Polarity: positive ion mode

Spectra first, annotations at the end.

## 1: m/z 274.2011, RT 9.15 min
81.0700 28.9 <C6H9+>
83.0856 27.6 <C6H11+>
88.0758 13.6
95.0856 74.3 <C7H11+>
97.1011 28.0 <C7H13+>
109.1012 56.0 <C8H13+>
119.0856 17.9 <C9H11+>
133.1017 20.1 <C10H13+>
137.0965 14.0 <C9H13O+>
147.1168 17.1 <C11H15+>
151.1483 11.9 <C11H19+>
175.1482 100.0 <C13H19+>
193.1586 71.8 <C13H21O+>
211.1693 52.6 <C13H23O2+>
228.1959 51.9 <C13H26NO2+>
229.1798 43.5 <C13H25O3+>
239.1638 10.5 <C14H23O3+>
274.2024 10.3 <precursor>
## 2: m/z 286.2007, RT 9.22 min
81.0701 66.5 <C6H9+>
95.0856 70.1 <C7H11+>
97.1014 21.2 <C7H13+>
109.1013 100.0 <C8H13+>
121.1014 26.0 <C9H13+>
123.0802 23.6 <C8H11O+>
135.1175 21.9 <C10H15+>
149.1321 20.9 <C11H17+>
155.1064 31.1 <C9H15O2+>
157.0148 27.3
175.1483 22.3 <C13H19+>
228.1966 60.3 <C13H26NO2+>
245.1130 22.0
250.0904 55.6
251.1643 32.7 <C15H23O3+>
251.2010 71.0
263.1253 20.0
269.1388 27.1
## 3: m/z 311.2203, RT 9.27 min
79.0544 28.1 <C6H7+>
81.0701 44.0 <C6H9+>
85.0650 27.8 <C5H9O+>
93.0699 32.8 <C7H9+>
95.0855 52.1 <C7H11+>
107.0854 31.3 <C8H11+>
109.1013 27.1 <C8H13+>
111.0803 32.8 <C7H11O+>
121.1010 34.6 <C9H13+>
123.0803 27.6 <C8H11O+>
123.1165 23.5 <C9H15+>
125.0960 26.6 <C8H13O+>
131.0854 25.3 <C10H11+>
133.1010 27.7 <C10H13+>
149.0228 49.5
275.2004 100.0 <C18H27O2+>
293.2091 56.1
311.2186 89.9 <precursor>
## 4: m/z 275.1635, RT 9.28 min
81.0700 4.0 <C6H9+>
95.0854 5.8 <C7H11+>
97.0649 15.3 <C6H9O+>
105.0699 3.5 <C8H9+>
107.0492 2.4 <C7H7O+>
109.0648 10.9 <C7H9O+>
109.1012 5.3 <C8H13+>
121.0648 5.8 <C8H9O+>
147.0803 25.8 <C10H11O+>
159.0802 5.4 <C11H11O+>
173.0960 6.3 <C12H13O+>
187.1483 4.2 <C14H19+>
201.1266 10.8 <C14H17O+>
215.1069 2.4 <C14H15O2+>
229.1587 44.7 <C16H21O+>
257.1176 4.6
257.1531 7.5 <C17H21O2+>
275.1629 100.0 <precursor>
## 5: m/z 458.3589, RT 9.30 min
97.0760 1.8
115.0866 100.0 <C5H11N2O+>
116.0706 34.7 <C5H10NO2+>
127.0866 5.4 <C6H11N2O+>
133.0971 27.3 <C5H13N2O2+>
155.0815 2.2
172.1081 14.5 <C7H14N3O2+>
173.0918 3.0
190.1188 5.5 <C7H16N3O3+>
280.2628 3.4
298.2740 2.3
326.2695 2.8
440.3479 4.6 <C24H46N3O4+>
458.3591 45.7 <precursor>
## 6: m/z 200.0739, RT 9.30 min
88.9684 1.0
91.0542 43.5 <C7H7+>
95.0491 1.6
107.0491 4.6 <C7H7O+>
109.0648 90.5 <C7H9O+>
119.0604 36.6
124.0519 1.4
128.9507 5.4
135.9452 1.7
146.9612 2.4
153.9561 1.1
155.0161 100.0 <C7H7O2S+>
158.9614 1.6
200.0740 6.6 <precursor>
## 7: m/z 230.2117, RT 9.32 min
81.0702 33.5 <C6H9+>
83.0857 48.9 <C6H11+>
93.0701 17.8 <C7H9+>
95.0856 46.6 <C7H11+>
97.0650 21.7 <C6H9O+>
97.1013 46.5 <C7H13+>
107.0857 24.9 <C8H11+>
109.1013 22.1 <C8H13+>
111.0805 18.2 <C7H11O+>
111.1170 17.2 <C8H15+>
121.1013 46.2 <C9H13+>
125.0959 21.7 <C8H13O+>
135.1169 34.8 <C10H15+>
139.1118 16.9
177.1637 100.0 <C13H21+>
195.1376 22.5
195.1743 48.4 <C13H23O+>
212.2010 24.8 <C13H26NO+>
## 8: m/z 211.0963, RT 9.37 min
81.0699 46.9 <C6H9+>
95.0854 52.9 <C7H11+>
99.0439 25.2 <C5H7O2+>
102.1278 24.7
105.0698 26.4 <C8H9+>
107.0857 22.3 <C8H11+>
109.1014 25.0 <C8H13+>
119.0857 28.2 <C9H11+>
121.1011 26.3 <C9H13+>
123.1168 100.0 <C9H15+>
133.1010 28.8 <C10H13+>
147.1169 62.2
149.0597 28.6 <C9H9O2+>
151.1119 22.2
165.1277 43.6
175.1483 26.3
193.1220 45.7
211.0955 36.7 <precursor>

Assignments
1 (274.2011): Ion formula C14H28NO4+; adduct and structure open. Confidence 1.00.
2 (286.2007): Ion formula C15H28NO4+; adduct and structure open.
3 (311.2203): Ion formula C18H31O4+; adduct and structure open. Confidence 1.00.
4 (275.1635): Ion formula C17H23O3+; adduct and structure open. Confidence 1.00.
5 (458.3589): C24H48N3O5+; most likely C24H47N3O5 as [M+H]+. No structure assigned. Class: Carboxylic acids and derivatives.
Candidates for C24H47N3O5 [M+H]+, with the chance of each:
22% CCCCCCCCCCCCCCC(O)CC(=O)NCC(=O)NC(CCCN)C(=O)O (in silico)
78% something else
6 (200.0739): Ion formula C9H14NO2S+; adduct and structure open. Class: Benzene and substituted derivatives. Confidence 1.00.
7 (230.2117): C13H28NO2+; most likely C13H27NO2 as [M+H]+. No structure assigned.
Candidates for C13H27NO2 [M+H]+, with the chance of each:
7% NC(=O)CCCCCCCCCCCCO (in silico)
5% 13-amino-tridecanoic acid, NCCCCCCCCCCCCC(=O)O
5% 12-aminotridecanoic acid, CC(N)CCCCCCCCCCC(=O)O
83% something else
8 (211.0963): Ion formula C11H15O4+; adduct and structure open. Confidence 0.99.
